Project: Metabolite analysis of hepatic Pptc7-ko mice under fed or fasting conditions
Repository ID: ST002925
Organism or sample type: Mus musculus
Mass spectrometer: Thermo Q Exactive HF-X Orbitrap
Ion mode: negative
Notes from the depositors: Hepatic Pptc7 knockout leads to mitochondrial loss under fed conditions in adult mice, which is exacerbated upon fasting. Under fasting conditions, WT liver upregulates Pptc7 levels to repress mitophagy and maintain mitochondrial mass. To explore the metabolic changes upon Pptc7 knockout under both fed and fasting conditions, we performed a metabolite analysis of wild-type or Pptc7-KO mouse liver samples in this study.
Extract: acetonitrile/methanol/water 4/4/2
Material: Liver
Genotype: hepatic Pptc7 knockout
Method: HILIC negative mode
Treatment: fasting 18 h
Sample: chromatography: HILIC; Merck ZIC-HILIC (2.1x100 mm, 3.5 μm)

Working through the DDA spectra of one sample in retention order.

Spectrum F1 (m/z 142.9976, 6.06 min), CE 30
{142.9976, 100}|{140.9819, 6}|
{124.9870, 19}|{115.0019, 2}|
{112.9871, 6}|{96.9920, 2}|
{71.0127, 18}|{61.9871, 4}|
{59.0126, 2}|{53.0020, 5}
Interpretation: Composition C5H3O5-; not identified further.

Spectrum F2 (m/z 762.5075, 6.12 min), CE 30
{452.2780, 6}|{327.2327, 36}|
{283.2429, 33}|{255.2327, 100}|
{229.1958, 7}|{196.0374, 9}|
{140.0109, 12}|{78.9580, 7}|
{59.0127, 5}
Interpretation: Head-group and chain ions give phosphatidylethanolamine: PE 16:0_22:6, C43H74NO8P, [M-H]-.

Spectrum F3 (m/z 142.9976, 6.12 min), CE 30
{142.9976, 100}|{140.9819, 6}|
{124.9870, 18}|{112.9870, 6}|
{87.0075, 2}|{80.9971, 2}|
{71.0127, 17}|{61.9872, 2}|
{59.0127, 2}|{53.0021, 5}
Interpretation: Composition C5H3O5-; not identified further.

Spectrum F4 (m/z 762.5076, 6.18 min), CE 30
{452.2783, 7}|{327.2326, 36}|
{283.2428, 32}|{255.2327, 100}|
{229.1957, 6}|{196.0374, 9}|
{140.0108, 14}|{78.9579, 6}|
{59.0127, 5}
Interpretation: Head-group and chain ions give phosphatidylethanolamine: PE 16:0_22:6, C43H74NO8P, [M-H]-. Chain lengths come from the fragments; sn-positions and double-bond positions are open.

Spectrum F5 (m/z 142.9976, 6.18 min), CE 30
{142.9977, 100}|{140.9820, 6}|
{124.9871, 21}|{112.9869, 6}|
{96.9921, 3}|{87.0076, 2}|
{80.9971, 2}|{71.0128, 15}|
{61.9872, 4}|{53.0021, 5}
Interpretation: Composition C5H3O5-; not identified further.

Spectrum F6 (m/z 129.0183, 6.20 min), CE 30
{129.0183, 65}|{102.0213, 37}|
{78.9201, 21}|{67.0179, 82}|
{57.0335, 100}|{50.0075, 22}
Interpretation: Composition C5H5O4-; not identified further.

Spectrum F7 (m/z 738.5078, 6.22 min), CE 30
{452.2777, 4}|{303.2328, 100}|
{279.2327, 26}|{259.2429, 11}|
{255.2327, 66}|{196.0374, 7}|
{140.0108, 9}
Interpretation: PE 36:4, C41H74NO8P, [M-H]-; phosphatidylethanolamine by its class-specific fragments.

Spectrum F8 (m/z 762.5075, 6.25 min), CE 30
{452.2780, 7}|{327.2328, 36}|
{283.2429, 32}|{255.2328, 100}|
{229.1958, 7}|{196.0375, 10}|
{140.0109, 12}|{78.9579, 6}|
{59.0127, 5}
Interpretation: Lipid: PE 16:0_22:6 (C43H74NO8P, [M-H]-).

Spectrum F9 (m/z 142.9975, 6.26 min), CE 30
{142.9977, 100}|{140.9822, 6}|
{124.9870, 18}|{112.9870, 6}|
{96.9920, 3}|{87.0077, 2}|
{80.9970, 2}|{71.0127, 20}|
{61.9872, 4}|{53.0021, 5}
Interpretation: Composition C5H3O5-; not identified further.

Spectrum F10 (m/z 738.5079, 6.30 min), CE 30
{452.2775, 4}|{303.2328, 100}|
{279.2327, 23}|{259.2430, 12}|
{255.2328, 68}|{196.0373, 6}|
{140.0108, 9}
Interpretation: [M-H]- of PE 36:4, C41H74NO8P (rule-based lipid annotation).

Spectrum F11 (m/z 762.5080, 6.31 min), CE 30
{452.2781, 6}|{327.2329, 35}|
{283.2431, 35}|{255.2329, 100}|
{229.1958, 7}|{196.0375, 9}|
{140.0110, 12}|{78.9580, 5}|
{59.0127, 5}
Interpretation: Fragments are those of a phosphatidylethanolamine. Mass fits PE 16:0_22:6, C43H74NO8P, as [M-H]-.

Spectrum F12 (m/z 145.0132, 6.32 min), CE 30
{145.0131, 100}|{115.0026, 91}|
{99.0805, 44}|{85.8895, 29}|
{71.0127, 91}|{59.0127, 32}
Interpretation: Composition C5H5O5-; not identified further.

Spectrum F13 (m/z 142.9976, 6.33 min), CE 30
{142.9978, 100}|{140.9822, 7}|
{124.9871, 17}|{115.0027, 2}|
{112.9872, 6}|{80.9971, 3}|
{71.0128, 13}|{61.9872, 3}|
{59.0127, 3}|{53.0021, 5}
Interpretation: Composition C5H3O5-; not identified further.

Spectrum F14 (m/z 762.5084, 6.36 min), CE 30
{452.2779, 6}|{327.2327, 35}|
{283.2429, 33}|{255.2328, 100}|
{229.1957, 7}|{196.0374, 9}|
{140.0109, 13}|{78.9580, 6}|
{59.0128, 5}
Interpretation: [M-H]- of PE 16:0_22:6, C43H74NO8P (rule-based lipid annotation). Double-bond positions are not determined.

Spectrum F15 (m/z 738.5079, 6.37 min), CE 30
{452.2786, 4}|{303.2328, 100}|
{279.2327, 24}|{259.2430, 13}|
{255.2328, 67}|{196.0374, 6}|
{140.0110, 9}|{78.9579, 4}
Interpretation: Lipid: PE 36:4 (C41H74NO8P, [M-H]-).

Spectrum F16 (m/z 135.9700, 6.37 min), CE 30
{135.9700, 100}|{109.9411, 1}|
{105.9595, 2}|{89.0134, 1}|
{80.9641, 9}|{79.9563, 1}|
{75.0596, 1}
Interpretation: Ion C2H2NO4S-, likely [M-H]- of C2H3NO4S; structure open.
Possible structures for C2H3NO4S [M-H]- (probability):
- isocyanatomethanesulfonic acid, O=C=NCS(=O)(=O)O (0.19)
- O=C1COS(=O)(=O)N1 (in silico) (0.05)
- not listed (0.76)

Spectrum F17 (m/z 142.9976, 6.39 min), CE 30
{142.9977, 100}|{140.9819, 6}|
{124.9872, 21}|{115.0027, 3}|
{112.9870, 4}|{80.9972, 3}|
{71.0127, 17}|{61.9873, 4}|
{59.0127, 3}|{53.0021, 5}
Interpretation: Composition C5H3O5-; not identified further.

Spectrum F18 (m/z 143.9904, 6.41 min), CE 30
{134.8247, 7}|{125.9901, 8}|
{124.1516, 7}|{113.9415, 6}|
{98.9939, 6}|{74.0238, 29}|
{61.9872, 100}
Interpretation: Unassigned.

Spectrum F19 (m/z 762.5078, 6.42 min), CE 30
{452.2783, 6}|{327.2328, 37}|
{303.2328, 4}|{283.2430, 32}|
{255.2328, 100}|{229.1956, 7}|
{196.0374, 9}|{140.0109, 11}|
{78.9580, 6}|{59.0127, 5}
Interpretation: Level 3: PE 16:0_22:6 | C43H74NO8P | [M-H]-.

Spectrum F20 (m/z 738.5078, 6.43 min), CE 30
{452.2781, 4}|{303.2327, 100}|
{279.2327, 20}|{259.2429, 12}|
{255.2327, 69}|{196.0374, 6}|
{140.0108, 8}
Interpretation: Lipid: PE 16:0_20:4 (C41H74NO8P, [M-H]-).

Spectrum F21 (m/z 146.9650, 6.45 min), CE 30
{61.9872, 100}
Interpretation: Not annotated.

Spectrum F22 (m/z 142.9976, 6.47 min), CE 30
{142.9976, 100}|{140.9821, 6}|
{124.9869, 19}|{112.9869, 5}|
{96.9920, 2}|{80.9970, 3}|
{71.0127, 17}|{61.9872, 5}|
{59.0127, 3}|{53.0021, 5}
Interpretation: Composition C5H3O5-; not identified further.

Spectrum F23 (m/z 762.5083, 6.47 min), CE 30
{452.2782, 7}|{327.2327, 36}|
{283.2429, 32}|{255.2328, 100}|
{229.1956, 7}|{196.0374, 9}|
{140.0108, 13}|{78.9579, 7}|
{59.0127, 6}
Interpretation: Level 3: PE 16:0_22:6 | C43H74NO8P | [M-H]-.

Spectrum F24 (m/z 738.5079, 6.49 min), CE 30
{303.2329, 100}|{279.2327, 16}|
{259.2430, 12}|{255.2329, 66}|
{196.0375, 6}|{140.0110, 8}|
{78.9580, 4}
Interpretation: PE 16:0_20:4, C41H74NO8P, [M-H]-; phosphatidylethanolamine by its class-specific fragments.

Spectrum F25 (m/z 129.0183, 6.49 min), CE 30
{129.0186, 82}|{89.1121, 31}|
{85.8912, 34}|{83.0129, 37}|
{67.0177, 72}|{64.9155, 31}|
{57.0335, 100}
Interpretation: Composition C5H5O4-; not identified further.

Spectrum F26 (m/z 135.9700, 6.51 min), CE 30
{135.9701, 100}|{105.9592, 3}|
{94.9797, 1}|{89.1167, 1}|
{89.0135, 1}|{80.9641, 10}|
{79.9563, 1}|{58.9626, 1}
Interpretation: Ion C2H2NO4S-, likely [M-H]- of C2H3NO4S; structure open.
Possible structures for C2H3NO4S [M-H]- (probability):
- isocyanatomethanesulfonic acid, O=C=NCS(=O)(=O)O (0.19)
- O=C1COS(=O)(=O)N1 (in silico) (0.05)
- not listed (0.76)

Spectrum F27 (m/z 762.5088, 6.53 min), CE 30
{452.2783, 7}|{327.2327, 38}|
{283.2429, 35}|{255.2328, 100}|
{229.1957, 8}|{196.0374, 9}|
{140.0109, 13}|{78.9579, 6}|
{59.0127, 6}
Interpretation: Level 3: PE 16:0_22:6 | C43H74NO8P | [M-H]-. Chain lengths come from the fragments; sn-positions and double-bond positions are open.

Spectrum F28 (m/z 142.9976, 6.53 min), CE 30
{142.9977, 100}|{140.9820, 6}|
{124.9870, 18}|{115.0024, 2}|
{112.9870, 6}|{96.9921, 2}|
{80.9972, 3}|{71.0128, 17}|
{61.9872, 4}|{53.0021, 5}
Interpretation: Composition C5H3O5-; not identified further.

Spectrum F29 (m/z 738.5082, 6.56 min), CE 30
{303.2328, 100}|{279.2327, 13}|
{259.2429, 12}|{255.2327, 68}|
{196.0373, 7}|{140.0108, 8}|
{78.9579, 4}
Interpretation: Level 3: PE 16:0_20:4 | C41H74NO8P | [M-H]-.

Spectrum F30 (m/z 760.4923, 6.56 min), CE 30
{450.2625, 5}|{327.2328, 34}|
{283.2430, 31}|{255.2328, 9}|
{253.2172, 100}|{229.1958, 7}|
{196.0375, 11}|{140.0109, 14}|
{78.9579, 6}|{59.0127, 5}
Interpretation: PE 16:1_22:6, C43H72NO8P, [M-H]-; phosphatidylethanolamine by its class-specific fragments.
